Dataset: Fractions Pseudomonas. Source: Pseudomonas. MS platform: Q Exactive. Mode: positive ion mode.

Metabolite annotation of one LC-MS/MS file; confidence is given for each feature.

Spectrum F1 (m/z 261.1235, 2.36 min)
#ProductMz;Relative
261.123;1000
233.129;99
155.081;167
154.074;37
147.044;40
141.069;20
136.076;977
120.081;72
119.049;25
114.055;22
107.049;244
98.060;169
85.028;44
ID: Tentative: cyclo(tyrosyl-prolyl) (C14H16N2O3, [M+H]+), O=C1C(Cc2ccc(O)cc2)N=C(O)C2CCCN12, or a close isomer. (Carboxylic acids and derivatives).
Assigned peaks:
98.060 C5H8NO+ (C9H9NO2 lost)
107.049 C7H7O+ (C7H10N2O2 lost)
119.049 C8H7O+ (C6H10N2O2 lost)
136.076 C8H10NO+ (C6H7NO2 lost)
147.044 C9H7O2+ (C5H10N2O lost)
155.081 C7H11N2O2+ (C7H6O lost)
233.129 C13H17N2O2+ (CO lost)
261.123 precursor

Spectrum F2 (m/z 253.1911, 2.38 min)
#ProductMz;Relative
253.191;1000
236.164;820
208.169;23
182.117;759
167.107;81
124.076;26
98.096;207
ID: Ion C14H25N2O2+, likely [M+H]+ of C14H24N2O2; structure open.
Assigned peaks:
98.096 C6H12N+ (C8H13NO2 lost)
167.107 C10H15O2+ (C4H10N2 lost)
182.117 C10H16NO2+ (C4H9N lost)
236.164 C14H22NO2+ (NH3 lost)
253.191 precursor

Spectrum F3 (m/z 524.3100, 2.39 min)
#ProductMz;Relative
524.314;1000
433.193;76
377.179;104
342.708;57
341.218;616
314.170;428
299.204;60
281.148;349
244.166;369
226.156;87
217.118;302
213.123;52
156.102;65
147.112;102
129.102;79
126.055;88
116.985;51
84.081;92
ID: No annotation.

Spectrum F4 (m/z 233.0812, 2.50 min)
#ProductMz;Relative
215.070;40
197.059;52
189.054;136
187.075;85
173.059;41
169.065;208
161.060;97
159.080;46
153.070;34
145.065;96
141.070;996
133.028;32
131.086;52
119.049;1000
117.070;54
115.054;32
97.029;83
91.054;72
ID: Ion C13H13O4+, likely [M+H]+ of C13H12O4; structure open.
Assigned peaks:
91.054 C7H7+ (C6H6O4 lost)
97.029 C5H5O2+ (C8H8O2 lost)
117.070 C9H9+ (C4H4O4 lost)
119.049 C8H7O+ (C5H6O3 lost)
131.086 C10H11+ (C3H2O4 lost)
141.070 C11H9+ (C2H4O4 lost)
145.065 C10H9O+ (C3H4O3 lost)
159.080 C11H11O+ (C2H2O3 lost)
161.060 C10H9O2+ (C3H4O2 lost)
169.065 C12H9O+ (CH2O2 + H2O lost)
173.059 C11H9O2+ (C2H4O2 lost)
187.075 C12H11O2+ (CH2O2 lost)
189.054 C11H9O3+ (C2H4O lost)
197.059 C13H9O2+ (2 H2O lost)
215.070 C13H11O3+ (H2O lost)
Candidates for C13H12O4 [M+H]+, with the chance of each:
8% crassalactone D, O=C1C=CC2(CC(O)C(c3ccccc3)O2)O1
6% Goniothalenol, O=C1C=CC2OC(c3ccccc3)C(O)C2O1
3% Goniobutenolide A, O=C1C=CC(=CC(O)C(O)c2ccccc2)O1
83% other

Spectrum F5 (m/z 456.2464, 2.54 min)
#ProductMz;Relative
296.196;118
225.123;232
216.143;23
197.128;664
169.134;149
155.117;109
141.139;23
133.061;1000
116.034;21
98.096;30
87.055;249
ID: Unknown.

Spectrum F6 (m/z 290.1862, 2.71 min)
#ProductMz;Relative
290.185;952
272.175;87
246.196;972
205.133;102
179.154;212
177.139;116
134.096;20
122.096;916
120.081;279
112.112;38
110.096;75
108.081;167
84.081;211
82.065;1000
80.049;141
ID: Ion C16H24N3O2+, likely [M+H]+ of C16H23N3O2; structure open. Likely class: Pyrroles.
Assigned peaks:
80.049 C5H6N+
82.065 C5H8N+
84.081 C5H10N+
108.081 C7H10N+ (C9H14N2O2 lost)
110.096 C7H12N+ (C9H12N2O2 lost)
120.081 C8H10N+ (C8H14N2O2 lost)
122.096 C8H12N+ (C8H12N2O2 lost)
177.139 C11H17N2+ (C5H7NO2 lost)
179.154 C11H19N2+ (C5H5NO2 lost)
205.133 C12H17N2O+ (C4H7NO lost)
246.196 C15H24N3+ (CO2 lost)
272.175 C16H22N3O+ (H2O lost)
290.185 precursor
Candidates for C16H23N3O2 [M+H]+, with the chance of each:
10% O=C(O)c1cccn1CCCNCCCCn1cccc1 (in silico)
90% other

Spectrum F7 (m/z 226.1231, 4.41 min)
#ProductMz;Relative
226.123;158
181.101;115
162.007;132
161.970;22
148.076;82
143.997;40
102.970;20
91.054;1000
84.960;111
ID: The ion is C15H16NO+.
Assigned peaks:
91.054 C7H7+ (C8H9NO lost)
148.076 C9H10NO+ (C6H6 lost)
181.101 C14H13+ (CH3NO lost)
226.123 precursor

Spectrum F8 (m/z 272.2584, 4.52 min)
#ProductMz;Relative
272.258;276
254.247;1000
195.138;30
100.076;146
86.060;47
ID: Ion C16H34NO2+, likely [M+H]+ of C16H33NO2; structure open.
Assigned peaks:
86.060 C4H8NO+ (C12H26O lost)
100.076 C5H10NO+ (C11H24O lost)
254.247 C16H32NO+ (H2O lost)
272.258 precursor
Candidates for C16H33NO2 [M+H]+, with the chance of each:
11% CCCCCCCCCCCCN1CCOC(O)C1 (in silico)
89% other

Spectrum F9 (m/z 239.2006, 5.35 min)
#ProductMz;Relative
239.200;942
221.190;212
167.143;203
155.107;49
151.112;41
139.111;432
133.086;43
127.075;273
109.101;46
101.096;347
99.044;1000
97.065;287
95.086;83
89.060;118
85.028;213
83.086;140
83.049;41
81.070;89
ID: The ion is C15H27O2+.
Assigned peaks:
81.070 C6H9+ (C9H18O2 lost)
83.049 C5H7O+ (C10H20O lost)
83.086 C6H11+ (C9H16O2 lost)
85.028 C4H5O2+ (C11H22 lost)
95.086 C7H11+ (C8H16O2 lost)
97.065 C6H9O+ (C9H18O lost)
99.044 C5H7O2+ (C10H20 lost)
101.096 C6H13O+ (C9H14O lost)
109.101 C8H13+ (C7H14O2 lost)
127.075 C7H11O2+ (C8H16 lost)
139.111 C9H15O+ (C6H12O lost)
151.112 C10H15O+ (C5H12O lost)
155.107 C9H15O2+ (C6H12 lost)
167.143 C11H19O+ (C4H8O lost)
221.190 C15H25O+ (H2O lost)
239.200 precursor

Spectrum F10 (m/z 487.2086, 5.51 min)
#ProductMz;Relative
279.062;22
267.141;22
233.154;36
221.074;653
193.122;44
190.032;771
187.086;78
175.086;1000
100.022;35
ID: Not annotated.

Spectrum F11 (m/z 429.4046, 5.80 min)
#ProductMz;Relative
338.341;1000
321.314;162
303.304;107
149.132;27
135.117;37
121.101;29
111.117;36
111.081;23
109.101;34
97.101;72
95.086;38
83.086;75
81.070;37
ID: The ion is C25H53N2O3+.
Assigned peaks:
83.086 C6H11+
97.101 C7H13+
303.304 C22H39+ (C3H14N2O3 lost)
321.314 C22H41O+ (C3H12N2O2 lost)
338.341 C22H44NO+ (C3H9NO2 lost)

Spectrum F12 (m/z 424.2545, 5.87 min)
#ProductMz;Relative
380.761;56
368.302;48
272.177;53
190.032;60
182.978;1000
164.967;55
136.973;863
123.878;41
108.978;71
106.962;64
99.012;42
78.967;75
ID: Ion C20H42NO4S2+, likely [M+NH4]+ of C20H38O4S2; structure open.
Assigned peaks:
78.967 CH3S2+
106.962 C2H3OS2+
108.978 C2H5OS2+
136.973 C3H5O2S2+
164.967 C4H5O3S2+
182.978 C4H7O4S2+
Candidates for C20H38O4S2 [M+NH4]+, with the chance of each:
21% CCCCC(CC)COC(=O)CSSCC(=O)OCC(CC)CCCC
7% CC(C)CCCCCOC(=O)CSSCC(=O)OCCCCCC(C)C
4% octyl 2-[(2-octoxy-2-oxoethyl)disulfanyl]acetate, CCCCCCCCOC(=O)CSSCC(=O)OCCCCCCCC
4% CCCCCC(CC)OC(=O)CSSCC(=O)OC(CC)CCCCC
64% other

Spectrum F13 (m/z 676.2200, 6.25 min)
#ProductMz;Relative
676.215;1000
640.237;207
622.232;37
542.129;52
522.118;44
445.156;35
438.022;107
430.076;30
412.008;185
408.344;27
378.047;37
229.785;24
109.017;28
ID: Unassigned.

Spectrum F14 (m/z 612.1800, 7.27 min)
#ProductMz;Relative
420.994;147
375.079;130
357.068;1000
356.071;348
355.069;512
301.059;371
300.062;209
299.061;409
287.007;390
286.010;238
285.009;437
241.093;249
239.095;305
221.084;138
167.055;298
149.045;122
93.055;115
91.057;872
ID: No annotation.

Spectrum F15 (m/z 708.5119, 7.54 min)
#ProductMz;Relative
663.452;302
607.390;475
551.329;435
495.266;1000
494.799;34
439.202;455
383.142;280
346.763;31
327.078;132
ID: Unknown.

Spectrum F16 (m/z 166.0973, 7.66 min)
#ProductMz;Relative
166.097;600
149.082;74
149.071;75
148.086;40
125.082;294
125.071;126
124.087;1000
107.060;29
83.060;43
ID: The ion is C8H12N3O+.
Assigned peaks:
83.060 C4H7N2+ (C4H5NO lost)
124.087 C6H10N3+ (C2H2O lost)
125.071 C6H9N2O+ (C2H3N lost)
148.086 C8H10N3+ (H2O lost)
149.071 C8H9N2O+ (NH3 lost)
166.097 precursor
